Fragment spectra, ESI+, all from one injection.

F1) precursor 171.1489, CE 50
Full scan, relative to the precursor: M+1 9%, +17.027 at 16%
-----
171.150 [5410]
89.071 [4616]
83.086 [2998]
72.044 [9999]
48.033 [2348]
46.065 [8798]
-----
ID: 3-Cyclohexyl-1,1-dimethylurea, CN(C)C(=O)NC1CCCCC1; C9H18N2O, [M+H]+. No standard was run. Likely class: Organic carbonic acids and derivatives. RT 10.5 min.
Possible structures for C9H18N2O [M+H]+ (probability): 3-Cyclohexyl-1,1-dimethylurea, CN(C)C(=O)NC1CCCCC1, p=91% | other, p=9%
Annotated peaks: 171.150 precursor | 89.071 C3H9N2O+ (loss of C6H10) | 83.086 C6H11+ (loss of C3H8N2O) | 72.044 C3H6NO+ (loss of C6H13N) | 46.065 C2H8N+

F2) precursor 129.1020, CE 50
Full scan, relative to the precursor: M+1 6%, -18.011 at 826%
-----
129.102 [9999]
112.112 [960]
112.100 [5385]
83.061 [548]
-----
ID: Composition C6H13N2O+; not identified further. RT 10.5 min.
Possible structures for C6H12N2O [M+H]+ (probability): 1-oxido-4-aza-1-azoniabicyclo[2.2.2]octane, [O-][N+]12CCN(CC1)CC2, p=22% | 6-hydroxy-1,6-diazabicyclo[3.2.1]octane, ON1CN2CCCC1C2, p=4% | other, p=74%
Annotated peaks: 129.102 precursor | 83.061 C4H7N2+ (loss of C2H6O)

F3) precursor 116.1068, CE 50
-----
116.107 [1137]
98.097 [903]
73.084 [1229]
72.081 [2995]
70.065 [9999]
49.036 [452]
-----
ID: Composition C6H14NO+; not identified further. RT 10.5 min.
Annotated peaks: 116.107 precursor | 98.097 C6H12N+ (loss of H2O) | 72.081 C4H10N+ (loss of C2H4O) | 70.065 C4H8N+ (loss of C2H6O)

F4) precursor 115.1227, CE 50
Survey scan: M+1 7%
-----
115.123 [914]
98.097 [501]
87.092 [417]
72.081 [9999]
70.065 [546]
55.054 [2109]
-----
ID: Likely formula C6H14N2 ([M+H]+, ion C6H15N2+). RT 10.5 min.
Possible structures for C6H14N2 [M+H]+ (probability): 2,4,5-trimethylimidazolidine, CC1NC(C)C(C)N1, p=5% | 2-methyl-1,3-diazepane, CC1NCCCCN1, p=4% | N'-ethenylbutane-1,4-diamine, C=CNCCCCN, p=4% | 2-(aziridin-1-yl)-2-methylpropan-1-amine, CC(C)(CN)N1CC1, p=3% | other, p=84%
Annotated peaks: 115.123 precursor | 98.097 C6H12N+ (loss of NH3) | 87.092 C4H11N2+ (loss of C2H4) | 72.081 C4H10N+ (loss of C2H5N) | 70.065 C4H8N+ (loss of C2H7N) | 55.054 C4H7+ (loss of C2H8N2)

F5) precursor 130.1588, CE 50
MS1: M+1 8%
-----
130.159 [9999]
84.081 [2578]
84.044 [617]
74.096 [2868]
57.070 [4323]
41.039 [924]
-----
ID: Composition C8H20N+; not identified further. Likely class: Organonitrogen compounds. RT 10.5 min.
Annotated peaks: 130.159 precursor | 74.096 C4H12N+ (loss of C4H8) | 57.070 C4H9+ (loss of C4H11N) | 41.039 C3H5+ (loss of C5H15N)

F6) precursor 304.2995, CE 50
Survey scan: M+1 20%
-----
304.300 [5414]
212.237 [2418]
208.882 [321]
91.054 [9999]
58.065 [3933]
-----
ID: Benzododecinium, CCCCCCCCCCCC[N+](C)(C)Cc1ccccc1 or a close isomer (C21H38N, [M]+). Likely class: Benzene and substituted derivatives. RT 10.5 min.
Possible structures for C21H38N [M]+ (probability): Benzododecinium, CCCCCCCCCCCC[N+](C)(C)Cc1ccccc1, p=97% | other, p=3%
Annotated peaks: 304.300 precursor | 212.237 C14H30N+ (loss of C7H8) | 91.054 C7H7+ | 58.065 C3H8N+

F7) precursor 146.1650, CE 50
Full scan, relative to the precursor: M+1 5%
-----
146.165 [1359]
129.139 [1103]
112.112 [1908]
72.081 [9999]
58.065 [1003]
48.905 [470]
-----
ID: spermidine, NCCCCNCCCN; C7H19N3, [M+H]+. No standard was run. Likely class: Organonitrogen compounds. RT 10.5 min.
Possible structures for C7H19N3 [M+H]+ (probability): spermidine, NCCCCNCCCN, p=91% | other, p=9%
Annotated peaks: 146.165 precursor | 129.139 C7H17N2+ (loss of NH3) | 72.081 C4H10N+ (loss of C3H10N2) | 58.065 C3H8N+ (loss of C4H12N2)

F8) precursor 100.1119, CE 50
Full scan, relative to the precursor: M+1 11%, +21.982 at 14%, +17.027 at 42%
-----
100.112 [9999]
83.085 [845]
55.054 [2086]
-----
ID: Composition C6H14N+; not identified further. RT 10.5 min.
Annotated peaks: 100.112 precursor | 83.085 C6H11+ (loss of NH3) | 55.054 C4H7+ (loss of C2H7N)

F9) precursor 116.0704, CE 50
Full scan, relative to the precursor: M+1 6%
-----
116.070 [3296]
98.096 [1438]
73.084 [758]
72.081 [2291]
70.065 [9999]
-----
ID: Proline, O=C(O)C1CCCN1; C5H9NO2, [M+H]+. No standard was run. Likely class: Carboxylic acids and derivatives. RT 10.5 min.
Possible structures for C5H9NO2 [M+H]+ (probability): Proline, O=C(O)C1CCCN1, p=95% | other, p=5%
Annotated peaks: 116.070 precursor | 72.081 C4H10N+ (loss of CO2) | 70.065 C4H8N+ pyrrolinium (proline/pyrrolidine immonium)

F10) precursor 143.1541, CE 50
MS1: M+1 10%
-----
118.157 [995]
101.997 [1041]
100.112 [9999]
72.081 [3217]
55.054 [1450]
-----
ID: Composition C8H19N2+; not identified further. RT 10.5 min.
Annotated peaks: 100.112 C6H14N+ (loss of C2H5N) | 72.081 C4H10N+ (loss of C4H9N) | 55.054 C4H7+ (loss of C4H12N2)

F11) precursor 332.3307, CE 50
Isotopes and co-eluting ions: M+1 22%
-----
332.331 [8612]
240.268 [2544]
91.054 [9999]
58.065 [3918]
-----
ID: Composition C23H42N+; not identified further. Likely class: Benzene and substituted derivatives. RT 10.5 min.
Annotated peaks: 332.331 precursor | 240.268 C16H34N+ (loss of C7H8) | 91.054 C7H7+ | 58.065 C3H8N+

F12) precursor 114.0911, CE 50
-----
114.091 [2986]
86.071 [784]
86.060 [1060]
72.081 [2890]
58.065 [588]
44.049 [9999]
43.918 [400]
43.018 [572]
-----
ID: Composition C6H12NO+; not identified further. RT 10.5 min.
Annotated peaks: 114.091 precursor | 86.060 C4H8NO+ (loss of C2H4) | 72.081 C4H10N+ (loss of C2H2O) | 58.065 C3H8N+ (loss of C3H4O) | 44.049 C2H6N+ (loss of C4H6O) | 43.018 C2H3O+ (loss of C4H9N)

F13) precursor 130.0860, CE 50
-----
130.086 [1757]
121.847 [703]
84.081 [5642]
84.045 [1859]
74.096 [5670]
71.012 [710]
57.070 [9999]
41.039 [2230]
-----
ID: Likely formula C6H11NO2 ([M+H]+, ion C6H12NO2+). RT 10.5 min.
Possible structures for C6H11NO2 [M+H]+ (probability): Pipecolic acid, O=C(O)C1CCCCN1, p=21% | 2-imino-4-methylpentanoic acid, CC(C)CC(=N)C(=O)O, p=3% | other, p=76%
Annotated peaks: 130.086 precursor | 84.081 C5H10N+ (loss of CH2O2) | 84.045 C4H6NO+ (loss of C2H6O) | 74.096 C4H12N+ (loss of C2O2) | 71.012 C3H3O2+ (loss of C3H9N) | 57.070 C4H9+ (loss of C2H3NO2) | 41.039 C3H5+ (loss of C3H7NO2)

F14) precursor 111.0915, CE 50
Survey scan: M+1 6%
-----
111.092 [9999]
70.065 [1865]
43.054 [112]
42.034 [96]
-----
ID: Composition C6H11N2+; not identified further. RT 10.5 min.
Annotated peaks: 111.092 precursor | 70.065 C4H8N+ (loss of C2H3N) | 43.054 C3H7+ (loss of C3H4N2) | 42.034 C2H4N+ (loss of C4H7N)

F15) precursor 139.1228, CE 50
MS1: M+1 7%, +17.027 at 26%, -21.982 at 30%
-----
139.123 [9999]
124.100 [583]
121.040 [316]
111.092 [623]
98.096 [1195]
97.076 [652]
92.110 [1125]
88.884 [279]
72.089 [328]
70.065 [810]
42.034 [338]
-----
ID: Composition C8H15N2+; not identified further. RT 10.6 min.
Annotated peaks: 139.123 precursor | 111.092 C6H11N2+ (loss of C2H4) | 98.096 C6H12N+ (loss of C2H3N) | 97.076 C5H9N2+ (loss of C3H6) | 70.065 C4H8N+ (loss of C4H7N) | 42.034 C2H4N+ (loss of C6H11N)

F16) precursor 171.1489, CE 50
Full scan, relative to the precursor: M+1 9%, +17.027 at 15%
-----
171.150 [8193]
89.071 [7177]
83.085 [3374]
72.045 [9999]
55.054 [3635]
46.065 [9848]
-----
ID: 3-Cyclohexyl-1,1-dimethylurea, CN(C)C(=O)NC1CCCCC1; C9H18N2O, [M+H]+. No standard was run. Likely class: Organic carbonic acids and derivatives. RT 10.6 min.
Possible structures for C9H18N2O [M+H]+ (probability): 3-Cyclohexyl-1,1-dimethylurea, CN(C)C(=O)NC1CCCCC1, p=92% | other, p=8%
Annotated peaks: 171.150 precursor | 89.071 C3H9N2O+ (loss of C6H10) | 83.085 C6H11+ (loss of C3H8N2O) | 72.045 C3H6NO+ (loss of C6H13N) | 55.054 C4H7+ | 46.065 C2H8N+

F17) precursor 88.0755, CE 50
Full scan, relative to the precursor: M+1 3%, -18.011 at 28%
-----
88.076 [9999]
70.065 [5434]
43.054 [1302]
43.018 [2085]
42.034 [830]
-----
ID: Composition C4H10NO+; not identified further. May be an in-source fragment. RT 10.6 min.
Annotated peaks: 88.076 precursor | 70.065 C4H8N+ (loss of H2O) | 43.054 C3H7+ (loss of CH3NO) | 43.018 C2H3O+ (loss of C2H7N) | 42.034 C2H4N+ (loss of C2H6O)

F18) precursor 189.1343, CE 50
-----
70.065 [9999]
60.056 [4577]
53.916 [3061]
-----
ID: Composition C7H17N4O2+; not identified further. RT 10.6 min.
Possible structures for C7H16N4O2 [M+H]+ (probability): Arginine methyl ester, COC(=O)C(N)CCCN=C(N)N, p=13% | other, p=87%
Annotated peaks: 70.065 C4H8N+

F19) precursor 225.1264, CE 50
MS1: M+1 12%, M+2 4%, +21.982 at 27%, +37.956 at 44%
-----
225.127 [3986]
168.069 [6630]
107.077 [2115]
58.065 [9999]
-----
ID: Composition C8H21N2O3S+; not identified further. RT 10.6 min.
Annotated peaks: 225.127 precursor | 168.069 C5H14NO3S+ (loss of C3H7N) | 58.065 C3H8N+

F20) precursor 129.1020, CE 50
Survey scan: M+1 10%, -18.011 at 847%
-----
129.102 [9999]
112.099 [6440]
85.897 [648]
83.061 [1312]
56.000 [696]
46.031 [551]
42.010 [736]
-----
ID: Composition C6H13N2O+; not identified further. RT 10.6 min.
Annotated peaks: 129.102 precursor | 83.061 C4H7N2+ (loss of C2H6O)

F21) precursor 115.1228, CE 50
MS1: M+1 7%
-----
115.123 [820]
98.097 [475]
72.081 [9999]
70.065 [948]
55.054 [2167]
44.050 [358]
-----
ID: Likely formula C6H14N2 ([M+H]+, ion C6H15N2+). RT 10.6 min.
Possible structures for C6H14N2 [M+H]+ (probability): 2,4,5-trimethylimidazolidine, CC1NC(C)C(C)N1, p=5% | 2-methyl-1,3-diazepane, CC1NCCCCN1, p=4% | N'-ethenylbutane-1,4-diamine, C=CNCCCCN, p=4% | 2-(aziridin-1-yl)-2-methylpropan-1-amine, CC(C)(CN)N1CC1, p=3% | other, p=84%
Annotated peaks: 115.123 precursor | 98.097 C6H12N+ (loss of NH3) | 72.081 C4H10N+ (loss of C2H5N) | 70.065 C4H8N+ (loss of C2H7N) | 55.054 C4H7+ (loss of C2H8N2)

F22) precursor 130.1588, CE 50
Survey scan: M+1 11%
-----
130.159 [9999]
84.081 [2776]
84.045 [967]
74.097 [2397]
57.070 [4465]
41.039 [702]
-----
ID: Composition C8H20N+; not identified further. Likely class: Organonitrogen compounds. RT 10.6 min.
Annotated peaks: 130.159 precursor | 74.097 C4H12N+ (loss of C4H8) | 57.070 C4H9+ (loss of C4H11N) | 41.039 C3H5+ (loss of C5H15N)

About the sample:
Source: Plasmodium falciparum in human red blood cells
Mass spectrometer: Thermo Orbitrap Exploris 240
Material: red blood cells
Treatment: vehicle (DMSO)
Time: 8 h
Strain: PfD7-GFP
Health: infected
Sample metadata: chromatography: HILIC; Atlantis Premier BEH Z-HILIC (100 x 2.1mm, 1.7um)
Title: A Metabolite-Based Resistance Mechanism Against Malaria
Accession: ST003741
